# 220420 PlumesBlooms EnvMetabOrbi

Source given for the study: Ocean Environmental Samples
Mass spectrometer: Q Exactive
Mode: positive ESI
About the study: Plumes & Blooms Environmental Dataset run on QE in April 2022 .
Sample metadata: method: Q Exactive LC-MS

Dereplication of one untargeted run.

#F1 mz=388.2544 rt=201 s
strong (>30%): 89.060 [C4H9O2+ (*CCOCCO)] 133.086 [C6H13O3+ (*CCOCCOCCO)]
medium (5-30%): 177.112 [C8H17O4+ (*CCOCCOCCOCCO)] 371.228 [C16H35O9+ loss of NH3]
weak (<5%): 87.044 [C4H7O2+] 221.138 283.175 327.202
Best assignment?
Octaethylene glycol, OCCOCCOCCOCCOCCOCCOCCOCCO; C16H34O9, [M+NH4]+. No standard was run.
Structure candidates for C16H34O9 [M+NH4]+, most likely first: Octaethylene glycol, OCCOCCOCCOCCOCCOCCOCCOCCO: 91%; other: 9%

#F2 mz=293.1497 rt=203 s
strong (>30%): 293.150 [C15H21N2O4+ precursor]
medium (5-30%): 217.134 [C13H17N2O+ loss of C2H4O3] 233.129 [C13H17N2O2+ loss of C2H4O2] 247.144 [C14H19N2O2+ loss of CH2O2] 248.128 [C14H18NO3+ loss of CH3NO] 261.123 [C14H17N2O3+ loss of CH4O] 275.139 [C15H19N2O3+ loss of H2O]
weak (<5%): 124.076 [C7H10NO+ loss of C8H11NO3] 138.091 [C8H12NO+ loss of C7H9NO3] 162.091 [C10H12NO+ loss of C5H9NO3] 205.098 [C11H13N2O2+ loss of C4H8O2] 230.118 [C14H16NO2+ loss of CH5NO2] 234.113 [C13H16NO3+ loss of C2H5NO] 243.113 [C14H15N2O2+ loss of CH6O2] 249.160 [C14H21N2O2+ loss of CO2] 258.112 [C15H16NO3+ loss of H2O + NH3] 275.104 276.124 [C15H18NO4+ loss of NH3]
Annotation?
Ion C15H21N2O4+, likely [M+H]+ of C15H20N2O4; structure open.
Structure candidates for C15H20N2O4 [M+H]+, most likely first: Bripiodionen, CC(C)C1OC(=C2C(=O)C(CC(N)=O)N=C2O)C=CC1C: 6%; Epiderstatin, CC1CC(C)C(O)=NC1=CC(=O)CC1CC(=O)N=C(O)C1: 5%; other: 89%

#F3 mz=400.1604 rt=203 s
strong (>30%): 273.113 [C16H17O4+ loss of C2H9NO5] 301.107 [C17H17O5+ loss of CH9NO4] 319.118 [C17H19O6+ loss of CH7NO3] 337.129 [C17H21O7+ loss of CH5NO2] 347.112 [C18H19O7+ loss of 2 H2O + NH3] 347.150 365.124 [C18H21O8+ loss of H2O + NH3] 383.134 [C18H23O9+ loss of NH3]
medium (5-30%): 229.122 [C15H17O2+ loss of C3H9NO7] 255.102 [C16H15O3+ loss of C2H11NO6] 257.118 [C16H17O3+ loss of C2H9NO6] 259.097 [C15H15O4+ loss of C3H11NO5] 291.123 [C16H19O5+ loss of C2H7NO4] 301.144 305.102 [C16H17O6+ loss of C2H9NO3] 329.102 [C18H17O6+ loss of H9NO3] 329.139 365.161
What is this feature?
Ion formula C18H26NO9+; adduct and structure open.

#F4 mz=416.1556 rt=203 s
strong (>30%): 89.060 [C4H9O2+] 99.044 [C5H7O2+] 133.086 [C6H13O3+] 289.107 [C16H17O5+ loss of C2H9NO5] 317.102 [C17H17O6+ loss of CH9NO4] 317.139 335.113 [C17H19O7+ loss of CH7NO3] 345.096 [C18H17O7+ loss of H9NO3] 345.134 353.124 [C17H21O8+ loss of CH5NO2] 363.107 [C18H19O8+ loss of 2 H2O + NH3] 363.145 371.229 381.118 [C18H21O9+ loss of H2O + NH3] 381.156 399.125
medium (5-30%): 299.128 335.150
Identity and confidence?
Ion C18H26NO10+, likely [M+NH4]+ of C18H22O10; structure open.

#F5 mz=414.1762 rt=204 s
strong (>30%): 269.117 [C17H17O3+ loss of C2H11NO6] 287.128 [C17H19O4+ loss of C2H9NO5] 315.123 [C18H19O5+ loss of CH9NO4] 333.097 [C17H17O7+ loss of C2H11NO2] 333.134 [C18H21O6+ loss of CH7NO3] 343.118 [C19H19O6+ loss of H9NO3] 351.108 [C17H19O8+ loss of C2H9NO] 361.091 361.129 [C19H21O7+ loss of 2 H2O + NH3] 379.102 379.140 [C19H23O8+ loss of H2O + NH3] 397.113 397.151
medium (5-30%): 241.123 [C16H17O2+ loss of C3H11NO7] 273.112 [C16H17O4+ loss of C3H11NO5] 287.092 [C16H15O5+ loss of C3H13NO4] 305.102 [C16H17O6+ loss of C3H11NO3] 351.146
Best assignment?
Ion C19H28NO9+, likely [M+NH4]+ of C19H24O9; structure open.

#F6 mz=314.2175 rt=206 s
strong (>30%): 89.060 [C4H9O2+] 103.075 [C5H11O2+] 133.086 [C6H13O3+ loss of C7H19NO4] 297.191 [C13H29O7+ loss of NH3]
medium (5-30%): 147.102 [C7H15O3+ loss of C6H17NO4] 177.112 233.117 261.112 279.087 279.123 296.113 297.098 297.136
weak (<5%): 215.107 236.092 250.108 251.091 282.098
What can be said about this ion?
Ion C13H32NO7+, likely [M+NH4]+ of C13H28O7; structure open.
Structure candidates for C13H28O7 [M+NH4]+, most likely first: hexaethylene glycol monomethyl ether, COCCOCCOCCOCCOCCOCCO: 46%; other: 54%

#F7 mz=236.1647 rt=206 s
strong (>30%): 236.165 [C14H22NO2+ precursor]
medium (5-30%): 218.154 [C14H20NO+ loss of H2O]
weak (<5%): 95.085 [C7H11+ loss of C7H11NO2] 96.081 [C6H10N+ loss of C8H12O2] 105.070 [C8H9+ loss of C6H13NO2] 114.091 [C6H12NO+ loss of C8H10O] 119.086 129.055 150.091 152.107 [C9H14NO+ loss of C5H8O] 164.107 190.122 [C12H16NO+ loss of C2H6O] 190.159 194.154 [C12H20NO+ loss of C2H2O] 204.102 208.170 [C13H22NO+ loss of CO] 218.082 218.118
Identity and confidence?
Ion formula C14H22NO2+; adduct and structure open.

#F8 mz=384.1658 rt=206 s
strong (>30%): 285.112 [C17H17O4+ loss of CH9NO4] 303.123 [C17H19O5+ loss of CH7NO3] 321.135 331.118 [C18H19O6+ loss of 2 H2O + NH3] 349.129 [C18H21O7+ loss of H2O + NH3] 367.141 384.162 [C18H26NO8+ precursor]
medium (5-30%): 85.065 [C5H9O+] 99.044 [C5H7O2+] 143.070 [C7H11O3+] 257.117 [C16H17O3+ loss of C2H9NO5] 303.087 [C16H15O6+ loss of C2H11NO2] 313.107 [C18H17O5+ loss of H9NO3] 331.155 349.092 349.166 366.113 366.159
Which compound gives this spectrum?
Ion C18H26NO8+, likely [M+NH4]+ of C18H22O8; structure open.

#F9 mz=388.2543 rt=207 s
strong (>30%): 89.060 [C4H9O2+ (*CCOCCO)] 133.086 [C6H13O3+ (*CCOCCOCCO)]
medium (5-30%): 177.112 [C8H17O4+ (*CCOCCOCCOCCO)] 371.228 [C16H35O9+ loss of NH3]
weak (<5%): 87.044 221.138 283.175 327.201
Which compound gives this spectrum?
Octaethylene glycol, OCCOCCOCCOCCOCCOCCOCCOCCO; C16H34O9, [M+NH4]+. No standard was run.
Structure candidates for C16H34O9 [M+NH4]+, most likely first: Octaethylene glycol, OCCOCCOCCOCCOCCOCCOCCOCCO: 91%; other: 9%

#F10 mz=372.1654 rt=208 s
strong (>30%): 89.060 [C4H9O2+] 99.044 [C5H7O2+] 133.086 [C6H13O3+] 273.112 [C16H17O4+ loss of CH9NO4] 291.123 [C16H19O5+ loss of CH7NO3] 319.118 [C17H19O6+ loss of 2 H2O + NH3] 319.154 337.092 337.129 [C17H21O7+ loss of H2O + NH3] 355.140 [C17H23O8+ loss of NH3]
medium (5-30%): 90.063 231.102 [C14H15O3+ loss of C3H11NO5] 245.117 [C15H17O3+ loss of C2H9NO5] 277.107 [C15H17O5+ loss of C2H9NO3] 291.087 [C15H15O6+ loss of C2H11NO2] 301.107 [C17H17O5+ loss of H9NO3] 309.097 [C15H17O7+ loss of C2H9NO] 309.134 [C16H21O6+ loss of CH5NO2]
What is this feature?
Ion C17H26NO8+, likely [M+NH4]+ of C17H22O8; structure open.

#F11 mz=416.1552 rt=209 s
strong (>30%): 89.060 [C4H9O2+] 99.044 [C5H7O2+] 133.086 [C6H13O3+] 210.962 351.046 371.228
medium (5-30%): 125.060 [C7H9O2+] 131.086 [C10H11+] 149.096 [C10H13O+] 177.112 [C8H17O4+] 317.103 [C17H17O6+ loss of CH9NO4] 335.113 [C17H19O7+ loss of CH7NO3] 363.107 [C18H19O8+ loss of 2 H2O + NH3] 363.145 369.056 380.072 381.119 [C18H21O9+ loss of H2O + NH3] 398.083
What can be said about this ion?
Ion C18H26NO10+, likely [M+NH4]+ of C18H22O10; structure open.

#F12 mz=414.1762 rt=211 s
strong (>30%): 287.128 [C17H19O4+ loss of C2H9NO5] 315.123 [C18H19O5+ loss of CH9NO4] 333.097 [C17H17O7+ loss of C2H11NO2] 333.134 [C18H21O6+ loss of CH7NO3] 343.117 [C19H19O6+ loss of H9NO3] 361.128 [C19H21O7+ loss of 2 H2O + NH3] 379.101 379.139 [C19H23O8+ loss of H2O + NH3] 397.151 [C19H25O9+ loss of NH3]
medium (5-30%): 227.107 [C15H15O2+ loss of C4H13NO7] 273.112 [C16H17O4+ loss of C3H11NO5] 297.112 [C18H17O4+ loss of CH11NO5] 301.107 [C17H17O5+ loss of C2H11NO4] 319.118 [C17H19O6+ loss of C2H9NO3] 351.107 [C17H19O8+ loss of C2H9NO] 351.145 [C18H23O7+ loss of CH5NO2] 361.091 397.112
Identity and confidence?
Ion C19H28NO9+, likely [M+NH4]+ of C19H24O9; structure open.

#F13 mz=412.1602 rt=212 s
strong (>30%): 313.107 [C18H17O5+ loss of CH9NO4] 313.144 331.118 [C18H19O6+ loss of CH7NO3] 349.130 359.112 [C19H19O7+ loss of 2 H2O + NH3] 359.150 377.124 [C19H21O8+ loss of H2O + NH3] 377.162 395.132
medium (5-30%): 271.097 [C16H15O4+ loss of C3H11NO5] 285.112 [C17H17O4+ loss of C2H9NO5] 287.128 [C17H19O4+ loss of C2H7NO5] 303.124 [C17H19O5+ loss of C2H7NO4] 331.155 341.139 394.054 394.149 [C19H24NO8+ loss of H2O] 412.160 [C19H26NO9+ precursor]
Which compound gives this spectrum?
Ion formula C19H26NO9+; adduct and structure open.

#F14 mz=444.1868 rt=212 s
strong (>30%): 285.112 [C17H17O4+ loss of C3H13NO6] 299.128 [C18H19O4+ loss of C2H11NO6] 303.123 [C17H19O5+ loss of C3H11NO5] 317.102 [C17H17O6+ loss of C3H13NO4] 327.123 [C19H19O5+ loss of CH11NO5] 331.118 [C18H19O6+ loss of C2H11NO4] 345.096 [C18H17O7+ loss of C2H13NO3] 345.133 [C19H21O6+ loss of CH9NO4] 363.107 [C18H19O8+ loss of C2H11NO2] 363.144 [C19H23O7+ loss of CH7NO3] 373.128 [C20H21O7+ loss of H9NO3] 381.114 391.101 391.139 [C20H23O8+ loss of 2 H2O + NH3] 409.110 409.150 [C20H25O9+ loss of H2O + NH3] 427.122
medium (5-30%): 317.139 [C18H21O5+ loss of C2H9NO5]
Which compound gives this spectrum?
Ion C20H30NO10+, likely [M+NH4]+ of C20H26O10; structure open.

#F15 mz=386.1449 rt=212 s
strong (>30%): 287.092 [C16H15O5+ loss of CH9NO4] 287.128 305.102 [C16H17O6+ loss of CH7NO3] 305.139 315.123 323.113 [C16H19O7+ loss of CH5NO2] 333.097 [C17H17O7+ loss of 2 H2O + NH3] 333.134 351.107 [C17H19O8+ loss of H2O + NH3] 351.145 369.118 [C17H21O9+ loss of NH3] 369.156
medium (5-30%): 231.102 [C14H15O3+ loss of C3H9NO6] 245.117 [C15H17O3+ loss of C2H7NO6] 259.097 [C15H15O4+ loss of C2H9NO5] 259.133 [C16H19O3+ loss of CH5NO6] 277.107 [C15H17O5+ loss of C2H7NO4] 323.150
Which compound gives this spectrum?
Ion C17H24NO9+, likely [M+NH4]+ of C17H20O9; structure open.

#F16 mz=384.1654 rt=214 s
strong (>30%): 285.112 [C17H17O4+ loss of CH9NO4] 303.123 [C17H19O5+ loss of CH7NO3] 331.118 [C18H19O6+ loss of 2 H2O + NH3] 349.129 [C18H21O7+ loss of H2O + NH3] 367.141
medium (5-30%): 85.065 [C5H9O+] 99.044 [C5H7O2+] 143.070 [C7H11O3+] 257.118 [C16H17O3+ loss of C2H9NO5] 313.107 [C18H17O5+ loss of H9NO3] 313.144 321.135 331.155 349.092 349.165 366.119 366.156 [C18H24NO7+ loss of H2O] 384.162 [C18H26NO8+ precursor]
Identity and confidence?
Ion formula C18H26NO8+; adduct and structure open.

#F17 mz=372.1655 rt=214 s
strong (>30%): 273.112 [C16H17O4+ loss of CH9NO4] 291.123 [C16H19O5+ loss of CH7NO3] 319.118 [C17H19O6+ loss of 2 H2O + NH3] 337.092 337.129 [C17H21O7+ loss of H2O + NH3] 355.140 [C17H23O8+ loss of NH3]
medium (5-30%): 99.044 [C5H7O2+] 231.101 [C14H15O3+ loss of C3H11NO5] 245.118 [C15H17O3+ loss of C2H9NO5] 259.097 [C15H15O4+ loss of C2H11NO4] 277.107 [C15H17O5+ loss of C2H9NO3] 291.087 [C15H15O6+ loss of C2H11NO2] 301.107 [C17H17O5+ loss of H9NO3] 309.097 [C15H17O7+ loss of C2H9NO] 309.134 [C16H21O6+ loss of CH5NO2] 319.154 337.165 355.101
Best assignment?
Ion C17H26NO8+, likely [M+NH4]+ of C17H22O8; structure open.

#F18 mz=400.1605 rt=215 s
strong (>30%): 301.107 [C17H17O5+ loss of CH9NO4] 319.118 [C17H19O6+ loss of CH7NO3] 337.129 [C17H21O7+ loss of CH5NO2] 347.113 [C18H19O7+ loss of 2 H2O + NH3] 347.150 365.124 [C18H21O8+ loss of H2O + NH3] 365.161 383.135 [C18H23O9+ loss of NH3]
medium (5-30%): 245.117 [C15H17O3+ loss of C3H9NO6] 257.117 [C16H17O3+ loss of C2H9NO6] 259.097 [C15H15O4+ loss of C3H11NO5] 273.112 [C16H17O4+ loss of C2H9NO5] 287.092 [C16H15O5+ loss of C2H11NO4] 291.123 [C16H19O5+ loss of C2H7NO4] 301.144 319.154 329.102 [C18H17O6+ loss of H9NO3] 329.139
What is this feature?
Ion C18H26NO9+, likely [M+NH4]+ of C18H22O9; structure open.

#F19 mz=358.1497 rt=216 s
strong (>30%): 89.060 [C4H9O2+] 133.086 [C6H13O3+] 277.108 [C15H17O5+ loss of CH7NO3] 283.175 305.103 [C16H17O6+ loss of 2 H2O + NH3] 323.113 [C16H19O7+ loss of H2O + NH3] 341.125
medium (5-30%): 177.113 [C8H17O4+ loss of C8H7NO4] 217.086 [C13H13O3+ loss of C3H11NO5] 231.102 [C14H15O3+ loss of C2H9NO5] 249.112 [C14H17O4+ loss of C2H7NO4] 259.097 [C15H15O4+ loss of CH9NO4] 263.092 [C14H15O5+ loss of C2H9NO3] 295.118 [C15H19O6+ loss of CH5NO2] 305.139 323.150 341.218 341.264
Identity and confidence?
Ion C16H24NO8+, likely [M+NH4]+ of C16H20O8; structure open.

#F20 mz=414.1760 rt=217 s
strong (>30%): 287.128 [C17H19O4+ loss of C2H9NO5] 315.123 [C18H19O5+ loss of CH9NO4] 333.097 [C17H17O7+ loss of C2H11NO2] 333.134 [C18H21O6+ loss of CH7NO3] 343.118 [C19H19O6+ loss of H9NO3] 361.128 [C19H21O7+ loss of 2 H2O + NH3] 379.101 379.139 [C19H23O8+ loss of H2O + NH3] 397.150 [C19H25O9+ loss of NH3]
medium (5-30%): 269.117 [C17H17O3+ loss of C2H11NO6] 273.112 [C16H17O4+ loss of C3H11NO5] 297.113 [C18H17O4+ loss of CH11NO5] 301.107 [C17H17O5+ loss of C2H11NO4] 351.107 [C17H19O8+ loss of C2H9NO] 351.145 [C18H23O7+ loss of CH5NO2] 361.091 397.112 414.177 [C19H28NO9+ precursor]
Identity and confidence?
Ion C19H28NO9+, likely [M+NH4]+ of C19H24O9; structure open.

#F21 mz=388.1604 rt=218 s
strong (>30%): 89.060 [C4H9O2+] 261.112 [C15H17O4+ loss of C2H9NO5] 289.107 [C16H17O5+ loss of CH9NO4] 307.118 [C16H19O6+ loss of CH7NO3] 325.128 [C16H21O7+ loss of CH5NO2] 335.112 [C17H19O7+ loss of 2 H2O + NH3] 335.149 353.123 [C17H21O8+ loss of H2O + NH3] 371.132
medium (5-30%): 133.086 [C6H13O3+] 243.102 [C15H15O3+ loss of C2H11NO6] 247.097 [C14H15O4+ loss of C3H11NO5] 275.091 [C15H15O5+ loss of C2H11NO4] 289.143 293.102 [C15H17O6+ loss of C2H9NO3] 317.102 [C17H17O6+ loss of H9NO3] 317.139 353.160
Annotation?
Ion C17H26NO9+, likely [M+NH4]+ of C17H22O9; structure open.

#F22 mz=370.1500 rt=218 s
strong (>30%): 271.133 289.107 [C16H17O5+ loss of CH7NO3] 289.143 307.119 [C16H19O6+ loss of CH5NO2] 317.102 [C17H17O6+ loss of 2 H2O + NH3] 317.139 335.113 [C17H19O7+ loss of H2O + NH3] 335.150 352.140 [C17H22NO7+ loss of H2O] 353.125 353.161 370.153 [C17H24NO8+ precursor]
medium (5-30%): 215.107 [C14H15O2+ loss of C3H9NO6] 229.086 [C14H13O3+ loss of C3H11NO5] 243.102 [C15H15O3+ loss of C2H9NO5] 261.113 [C15H17O4+ loss of C2H7NO4] 271.097 [C16H15O4+ loss of CH9NO4] 299.128
Which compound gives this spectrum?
Ion formula C17H24NO8+; adduct and structure open.

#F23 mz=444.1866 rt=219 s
strong (>30%): 257.118 285.112 [C17H17O4+ loss of C3H13NO6] 299.128 [C18H19O4+ loss of C2H11NO6] 317.102 [C17H17O6+ loss of C3H13NO4] 317.138 [C18H21O5+ loss of C2H9NO5] 327.123 [C19H19O5+ loss of CH11NO5] 331.118 [C18H19O6+ loss of C2H11NO4] 345.096 [C18H17O7+ loss of C2H13NO3] 345.134 [C19H21O6+ loss of CH9NO4] 363.107 [C18H19O8+ loss of C2H11NO2] 363.145 [C19H23O7+ loss of CH7NO3] 373.128 [C20H21O7+ loss of H9NO3] 381.114 391.101 391.139 [C20H23O8+ loss of 2 H2O + NH3] 409.110 409.149 [C20H25O9+ loss of H2O + NH3] 444.189 [C20H30NO10+ precursor]
What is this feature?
Ion formula C20H30NO10+; adduct and structure open.

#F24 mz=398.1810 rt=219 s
strong (>30%): 299.128 [C18H19O4+ loss of CH9NO4] 317.102 [C17H17O6+ loss of C2H11NO2] 317.138 [C18H21O5+ loss of CH7NO3] 335.113 [C17H19O7+ loss of C2H9NO] 345.097 345.133 [C19H21O6+ loss of 2 H2O + NH3] 363.107 363.145 [C19H23O7+ loss of H2O + NH3] 380.129 381.119 381.156 398.184 [C19H28NO8+ precursor]
medium (5-30%): 99.044 [C5H7O2+] 257.117 [C16H17O3+ loss of C3H11NO5] 271.096 [C16H15O4+ loss of C3H13NO4] 271.133 [C17H19O3+ loss of C2H9NO5] 327.123 [C19H19O5+ loss of H9NO3] 335.150 [C18H23O6+ loss of CH5NO2]
Identity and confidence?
Ion C19H28NO8+, likely [M+NH4]+ of C19H24O8; structure open.

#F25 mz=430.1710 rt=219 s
strong (>30%): 303.123 [C17H19O5+ loss of C2H9NO5] 331.117 [C18H19O6+ loss of CH9NO4] 349.128 [C18H21O7+ loss of CH7NO3] 359.112 [C19H19O7+ loss of H9NO3] 367.139 [C18H23O8+ loss of CH5NO2] 377.123 [C19H21O8+ loss of 2 H2O + NH3] 377.161 395.134 [C19H23O9+ loss of H2O + NH3] 413.145 [C19H25O10+ loss of NH3]
medium (5-30%): 243.102 271.097 [C16H15O4+ loss of C3H13NO6] 285.112 [C17H17O4+ loss of C2H11NO6] 289.107 [C16H17O5+ loss of C3H11NO5] 313.107 [C18H17O5+ loss of CH11NO5] 317.102 [C17H17O6+ loss of C2H11NO4] 331.155 335.113 [C17H19O7+ loss of C2H9NO3] 359.149
What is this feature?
Ion C19H28NO10+, likely [M+NH4]+ of C19H24O10; structure open.

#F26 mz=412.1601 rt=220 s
strong (>30%): 313.107 [C18H17O5+ loss of CH9NO4] 313.143 331.118 [C18H19O6+ loss of CH7NO3] 331.155 349.129 359.112 [C19H19O7+ loss of 2 H2O + NH3] 359.150 377.124 [C19H21O8+ loss of H2O + NH3] 377.161 395.131
medium (5-30%): 227.106 [C15H15O2+ loss of C4H11NO7] 285.112 [C17H17O4+ loss of C2H9NO5] 287.128 [C17H19O4+ loss of C2H7NO5] 303.123 [C17H19O5+ loss of C2H7NO4] 341.138 394.147 395.173 412.160 [C19H26NO9+ precursor]
What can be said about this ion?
Ion C19H26NO9+, likely [M+NH4]+ of C19H22O9; structure open.

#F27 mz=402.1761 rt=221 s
strong (>30%): 275.128 [C16H19O4+ loss of C2H9NO5] 289.107 [C16H17O5+ loss of C2H11NO4] 303.123 [C17H19O5+ loss of CH9NO4] 321.097 [C16H17O7+ loss of C2H11NO2] 321.133 [C17H21O6+ loss of CH7NO3] 331.117 [C18H19O6+ loss of H9NO3] 339.107 [C16H19O8+ loss of C2H9NO] 349.091 349.128 [C18H21O7+ loss of 2 H2O + NH3] 367.101 367.139 [C18H23O8+ loss of H2O + NH3]
medium (5-30%): 243.102 [C15H15O3+ loss of C3H13NO6] 261.112 [C15H17O4+ loss of C3H11NO5] 285.112 [C17H17O4+ loss of CH11NO5] 303.086 [C16H15O6+ loss of C2H13NO3] 307.118 [C16H19O6+ loss of C2H9NO3] 339.144 [C17H23O7+ loss of CH5NO2] 385.149 [C18H25O9+ loss of NH3]
Identity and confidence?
Ion C18H28NO9+, likely [M+NH4]+ of C18H24O9; structure open.

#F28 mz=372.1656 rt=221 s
strong (>30%): 273.112 [C16H17O4+ loss of CH9NO4] 291.123 [C16H19O5+ loss of CH7NO3] 309.133 [C16H21O6+ loss of CH5NO2] 319.118 [C17H19O6+ loss of 2 H2O + NH3] 319.154 337.128 [C17H21O7+ loss of H2O + NH3] 355.140 [C17H23O8+ loss of NH3]
medium (5-30%): 203.106 [C13H15O2+ loss of C4H11NO6] 231.102 [C14H15O3+ loss of C3H11NO5] 245.117 [C15H17O3+ loss of C2H9NO5] 259.097 [C15H15O4+ loss of C2H11NO4] 277.107 [C15H17O5+ loss of C2H9NO3] 291.087 [C15H15O6+ loss of C2H11NO2] 301.107 [C17H17O5+ loss of H9NO3] 301.144 309.097 [C15H17O7+ loss of C2H9NO] 337.091 337.165
Identity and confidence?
Ion C17H26NO8+, likely [M+NH4]+ of C17H22O8; structure open.

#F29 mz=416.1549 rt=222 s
strong (>30%): 99.044 [C5H7O2+] 125.060 [C7H9O2+] 149.096 [C10H13O+] 210.962 351.045 369.056 381.118 [C18H21O9+ loss of H2O + NH3] 398.083
medium (5-30%): 93.070 [C7H9+] 131.086 [C10H11+] 143.070 [C7H11O3+] 167.107 [C10H15O2+] 317.102 [C17H17O6+ loss of CH9NO4] 335.113 [C17H19O7+ loss of CH7NO3] 363.107 [C18H19O8+ loss of 2 H2O + NH3] 363.145 380.072 381.156
Annotation?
Ion C18H26NO10+, likely [M+NH4]+ of C18H22O10; structure open.
